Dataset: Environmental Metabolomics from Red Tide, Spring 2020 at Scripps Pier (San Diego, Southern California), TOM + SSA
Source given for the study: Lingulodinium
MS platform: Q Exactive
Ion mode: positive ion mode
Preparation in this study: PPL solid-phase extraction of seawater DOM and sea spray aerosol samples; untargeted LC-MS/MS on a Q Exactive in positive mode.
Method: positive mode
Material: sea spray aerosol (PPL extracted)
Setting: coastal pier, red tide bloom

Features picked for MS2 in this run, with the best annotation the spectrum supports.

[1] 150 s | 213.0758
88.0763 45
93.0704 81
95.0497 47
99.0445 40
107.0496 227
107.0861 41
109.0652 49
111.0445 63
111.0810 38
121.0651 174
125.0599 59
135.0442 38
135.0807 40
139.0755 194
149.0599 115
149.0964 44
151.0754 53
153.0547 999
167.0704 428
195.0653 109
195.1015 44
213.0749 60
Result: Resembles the [M+H]+ spectrum of Hydroxyphenyllactic acid (O=C(O)C(O)Cc1ccc(O)cc1, m/z 183.0652); the precursor differs by +CH2O. That gives C10H12O5 ([M+H]+). The formula is firmer than the structure.
Assigned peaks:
- m/z 213.0749 C10H13O5+ (precursor)
- m/z 195.0653 C10H11O4+ loss of H2O
- m/z 167.0704 C9H11O3+ loss of CH2O2
- m/z 153.0547 C8H9O3+ loss of C2H4O2
- m/z 149.0599 C9H9O2+ loss of CH2O2 + H2O
- m/z 139.0755 C8H11O2+ loss of C2H2O3
- m/z 135.0442 C8H7O2+ loss of C2H6O3
- m/z 125.0599 C7H9O2+ loss of C3H4O3
- m/z 121.0651 C8H9O+ loss of C2H4O4
- m/z 111.0810 C7H11O+ loss of C3H2O4
- m/z 109.0652 C7H9O+ loss of C3H4O4
- m/z 107.0496 C7H7O+ loss of C3H6O4
- m/z 95.0497 C6H7O+ loss of C4H6O4
- m/z 93.0704 C7H9+ loss of C3H4O5

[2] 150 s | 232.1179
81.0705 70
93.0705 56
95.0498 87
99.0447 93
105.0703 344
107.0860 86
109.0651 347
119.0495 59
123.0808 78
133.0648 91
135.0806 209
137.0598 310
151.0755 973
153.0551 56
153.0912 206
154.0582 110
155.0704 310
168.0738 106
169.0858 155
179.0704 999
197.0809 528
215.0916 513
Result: C10H18NO5+; most likely C10H14O5 as [M+NH4]+. No structure assigned.
Assigned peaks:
- m/z 215.0916 C10H15O5+ loss of NH3
- m/z 197.0809 C10H13O4+ loss of H2O + NH3
- m/z 179.0704 C10H11O3+ loss of 2 H2O + NH3
- m/z 169.0858 C9H13O3+ loss of CH5NO2
- m/z 155.0704 C8H11O3+ loss of C2H7NO2
- m/z 153.0912 C9H13O2+ loss of CH5NO3
- m/z 153.0551 C8H9O3+ loss of C2H9NO2
- m/z 151.0755 C9H11O2+ loss of CH7NO3
- m/z 137.0598 C8H9O2+ loss of C2H9NO3
- m/z 135.0806 C9H11O+ loss of CH7NO4
- m/z 133.0648 C9H9O+ loss of CH9NO4
- m/z 123.0808 C8H11O+ loss of C2H7NO4
- m/z 119.0495 C8H7O+ loss of C2H11NO4
- m/z 109.0651 C7H9O+ loss of C3H9NO4
- m/z 107.0860 C8H11+ loss of C2H7NO5
- m/z 105.0703 C8H9+ loss of C2H9NO5
- m/z 99.0447 C5H7O2+ loss of C5H11NO3
- m/z 95.0498 C6H7O+ loss of C4H11NO4
- m/z 93.0705 C7H9+ loss of C3H9NO5
- m/z 81.0705 C6H9+ loss of C4H9NO5

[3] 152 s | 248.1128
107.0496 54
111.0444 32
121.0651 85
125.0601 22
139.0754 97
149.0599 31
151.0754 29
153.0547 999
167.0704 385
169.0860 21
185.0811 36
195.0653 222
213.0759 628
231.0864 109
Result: C10H18NO6+; most likely C10H14O6 as [M+NH4]+. No structure assigned.
Assigned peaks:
- m/z 231.0864 C10H15O6+ loss of NH3
- m/z 213.0759 C10H13O5+ loss of H2O + NH3
- m/z 195.0653 C10H11O4+ loss of 2 H2O + NH3
- m/z 167.0704 C9H11O3+ loss of CH7NO3
- m/z 153.0547 C8H9O3+ loss of C2H9NO3
- m/z 139.0754 C8H11O2+ loss of C2H7NO4
- m/z 121.0651 C8H9O+ loss of C2H9NO5
- m/z 107.0496 C7H7O+ loss of C3H11NO5

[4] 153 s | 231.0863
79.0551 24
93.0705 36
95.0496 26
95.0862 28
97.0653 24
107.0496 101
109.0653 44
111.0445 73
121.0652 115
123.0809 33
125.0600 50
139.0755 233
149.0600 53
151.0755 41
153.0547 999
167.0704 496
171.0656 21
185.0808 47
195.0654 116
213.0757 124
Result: C10H15O6+; most likely C10H14O6 as [M+H]+. No structure assigned.
Assigned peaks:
- m/z 213.0757 C10H13O5+ loss of H2O
- m/z 195.0654 C10H11O4+ loss of 2 H2O
- m/z 185.0808 C9H13O4+ loss of CH2O2
- m/z 167.0704 C9H11O3+ loss of CH2O2 + H2O
- m/z 153.0547 C8H9O3+ loss of C2H6O3
- m/z 151.0755 C9H11O2+ loss of CH4O4
- m/z 149.0600 C9H9O2+ loss of CH6O4
- m/z 139.0755 C8H11O2+ loss of C2H4O4
- m/z 125.0600 C7H9O2+ loss of C3H6O4
- m/z 121.0652 C8H9O+ loss of C2H6O5
- m/z 111.0445 C6H7O2+ loss of C4H8O4
- m/z 109.0653 C7H9O+ loss of C3H6O5
- m/z 107.0496 C7H7O+ loss of C3H8O5

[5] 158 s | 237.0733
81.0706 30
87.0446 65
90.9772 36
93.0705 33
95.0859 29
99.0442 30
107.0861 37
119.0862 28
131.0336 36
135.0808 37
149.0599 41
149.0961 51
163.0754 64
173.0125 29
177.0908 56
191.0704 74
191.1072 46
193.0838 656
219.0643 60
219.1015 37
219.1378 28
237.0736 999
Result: C10H14NaO5+; most likely C10H14O5 as [M+Na]+. No structure assigned.
Assigned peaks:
- m/z 237.0736 C10H14NaO5+ (precursor)
- m/z 219.0643 C10H12NaO4+ loss of H2O
- m/z 193.0838 C9H14NaO3+ loss of CO2
- m/z 163.0754 C10H11O2+ loss of H3NaO3
- m/z 149.0599 C9H9O2+ loss of CH5NaO3
- m/z 135.0808 C9H11O+ loss of CH3NaO4
- m/z 131.0336 C5H7O4+ loss of C5H7NaO
- m/z 119.0862 C9H11+ loss of CH3NaO5
- m/z 107.0861 C8H11+ loss of C2H3NaO5
- m/z 99.0442 C5H7O2+ loss of C5H7NaO3
- m/z 95.0859 C7H11+ loss of C3H3NaO5
- m/z 93.0705 C7H9+ loss of C3H5NaO5
- m/z 87.0446 C4H7O2+ loss of C6H7NaO3
- m/z 81.0706 C6H9+ loss of C4H5NaO5
